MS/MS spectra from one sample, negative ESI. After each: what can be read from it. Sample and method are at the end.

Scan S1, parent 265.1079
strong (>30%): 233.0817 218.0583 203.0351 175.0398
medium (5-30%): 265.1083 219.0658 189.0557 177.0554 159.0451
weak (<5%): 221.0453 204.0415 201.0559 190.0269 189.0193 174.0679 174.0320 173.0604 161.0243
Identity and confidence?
Assigned ions: 233.0817 C13H13O4-, 203.0351 C11H7O4-, 175.0398 C10H7O3-. Ion formula C14H17O5-; adduct and structure open. Confidence 1.00. Energy setting: 27.5.

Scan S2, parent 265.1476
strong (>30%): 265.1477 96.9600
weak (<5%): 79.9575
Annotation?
[M-H]- of C12H26O4S: Dodecyl sulfate, CCCCCCCCCCCCOS(=O)(=O)O, or an isomer much like it. Confidence 0.91. Energy setting: 27.5.
Candidates for C12H26O4S [M-H]-, with the chance of each: Dodecyl sulfate, CCCCCCCCCCCCOS(=O)(=O)O (0.91); not listed (0.09)

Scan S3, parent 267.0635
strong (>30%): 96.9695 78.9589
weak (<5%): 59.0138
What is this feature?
Peaks explained: 96.9695 H2O4P-, 78.9589 O3P-. Ion C9H16O7P-, likely [M-H]- of C9H17O7P; structure open. Confidence 0.98. Energy setting: 27.5.

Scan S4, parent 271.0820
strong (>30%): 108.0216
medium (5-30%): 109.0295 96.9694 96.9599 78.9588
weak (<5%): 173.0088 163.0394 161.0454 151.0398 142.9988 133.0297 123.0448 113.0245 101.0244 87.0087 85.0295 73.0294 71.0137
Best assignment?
The precursor loses C6H10O5 (an anhydrohexose) to 109.0295. Putatively Arbutin (C12H16O7, [M-H]-): OCC1OC(Oc2ccc(O)cc2)C(O)C(O)C1O A positional isomer or stereoisomer could give the same spectrum. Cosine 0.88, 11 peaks. Energy setting: 27.5.

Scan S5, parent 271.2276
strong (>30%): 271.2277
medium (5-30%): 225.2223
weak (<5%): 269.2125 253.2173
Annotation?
Main product ions: 253.2173 C16H29O2-, 225.2223 C15H29O-. Ion formula C16H31O3-; adduct and structure open. Confidence 1.00. Energy setting: 27.5.

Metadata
Study organism: Nerium oleander
Mass spectrometer: Q Exactive
Data set: Reference metabolome of Nerium oleander, several tissues, redundant spectra removed
